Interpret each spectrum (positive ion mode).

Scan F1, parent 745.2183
69.0344|1;71.0498|5 <C4H7O+>;73.0290|2;83.0496|1;85.0290|12 <C4H5O2+>;97.0289|4 <C5H5O2+>;111.0444|1;115.0392|3;127.0390|2;129.0545|6 <C6H9O3+>;137.0234|87 <C7H5O3+>;145.0493|1;147.0649|2;179.0338|13 <C9H7O4+>;203.0334|1;225.0757|1;243.0865|1;245.0435|1;287.0552|28 <C15H11O6+>;305.0655|100 <C15H13O7+>;311.0545|2;329.0655|13 <C17H13O7+>;347.0774|4 <C17H15O8+>;353.0645|2;371.0756|5 <C19H15O8+>;383.0724|2;395.0774|2;397.0926|1;413.0847|2;419.0991|1;431.0970|6 <C21H19O10+>;433.1133|2;449.1074|10 <C21H21O11+>;467.1165|3;581.1486|2;595.1704|1
Likely formula C32H40O20 ([M+H]+, ion C32H41O20+). Likely class: Flavonoids. Estimated probability 0.98. RT 3.5 min.
Candidates for C32H40O20 [M+H]+, with the chance of each: CC1OC(OCC2OC(OC3=Cc4c(O)cc(O)cc4OC3c3cc(O)c(O)c(O)c3)C(OC3OCC(O)C(O)C3O)C(O)C2O)C(O)C(O)C1O, p=0.05; CC1OC(OC2C(Oc3cc(O)c4c(c3)OC(O)(c3ccc(O)c(O)c3)CC4=O)OC(COC3OCC(O)C(O)C3O)C(O)C2O)C(O)C(O)C1O (in silico), p=0.05; CC1OC(OCC2OC(Oc3cc(O)c4c(c3)OC(O)(c3ccc(O)c(O)c3)CC4=O)C(OC3OCC(O)C(O)C3O)C(O)C2O)C(O)C(O)C1O (in silico), p=0.03; not listed, p=0.87

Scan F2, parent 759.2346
71.0500|3;85.0292|12 <C4H5O2+>;97.0291|4;101.9821|3;111.9224|2;115.1481|3;129.0550|6 <C6H9O3+>;151.0391|100 <C8H7O3+>;193.0495|16 <C10H9O4+>;301.0704|19 <C16H13O6+>;319.0816|99 <C16H15O7+>;343.0801|15;361.0928|7 <C18H17O8+>;385.0890|3;427.1017|5 <C22H19O9+>;438.9335|3;445.1135|7 <C22H21O10+>;463.1259|10 <C22H23O11+>;540.7712|4
Likely formula C33H42O20 ([M+H]+, ion C33H43O20+). Estimated probability 0.96. RT 3.5 min.

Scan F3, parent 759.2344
71.0498|8 <C4H7O+>;85.0289|11 <C4H5O2+>;97.0287|6 <C5H5O2+>;115.0741|2;121.1536|2;127.0392|3;129.0548|6 <C6H9O3+>;136.0269|2;151.0390|97 <C8H7O3+>;155.1094|2;188.2190|3;193.0495|18 <C10H9O4+>;207.9979|2;217.0509|4 <C12H9O4+>;301.0704|21 <C16H13O6+>;319.0810|100 <C16H15O7+>;343.0811|14 <C18H15O7+>;361.0924|6 <C18H17O8+>;369.7870|3;385.0895|3;445.1148|3;463.1266|10 <C22H23O11+>
Likely formula C33H42O20 ([M+H]+, ion C33H43O20+). Estimated probability 0.96. RT 3.5 min.

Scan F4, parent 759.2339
71.0498|5 <C4H7O+>;73.0292|2;85.0289|10 <C4H5O2+>;92.9220|2;97.0289|2;101.9354|2;115.0391|3;129.0549|6 <C6H9O3+>;136.9902|2;151.0390|100 <C8H7O3+>;193.0497|18 <C10H9O4+>;195.0290|3;273.2643|2;301.0699|18 <C16H13O6+>;319.0811|77 <C16H15O7+>;343.0809|13 <C18H15O7+>;361.0919|4 <C18H17O8+>;385.0927|4;411.1064|2;419.7196|2;437.1875|2;445.1138|4 <C22H21O10+>;463.1241|8 <C22H23O11+>
Likely formula C33H42O20 ([M+H]+, ion C33H43O20+). Estimated probability 0.96. RT 3.6 min.

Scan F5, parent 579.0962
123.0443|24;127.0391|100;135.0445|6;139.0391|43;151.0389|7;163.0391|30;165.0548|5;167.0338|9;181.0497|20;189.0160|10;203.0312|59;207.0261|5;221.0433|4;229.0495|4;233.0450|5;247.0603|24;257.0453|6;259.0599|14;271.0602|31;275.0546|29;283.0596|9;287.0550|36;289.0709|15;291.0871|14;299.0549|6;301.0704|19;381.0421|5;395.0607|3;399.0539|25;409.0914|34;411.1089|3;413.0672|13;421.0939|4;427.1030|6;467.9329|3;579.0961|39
Unassigned. RT 3.6 min.

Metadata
Organism: Begonia
Instrument: Orbitrap Fusion
Study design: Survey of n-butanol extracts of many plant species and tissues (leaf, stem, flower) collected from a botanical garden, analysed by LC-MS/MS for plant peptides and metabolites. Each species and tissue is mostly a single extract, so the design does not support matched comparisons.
Setting: botanical garden, adult live plants
Material: leaf
Study: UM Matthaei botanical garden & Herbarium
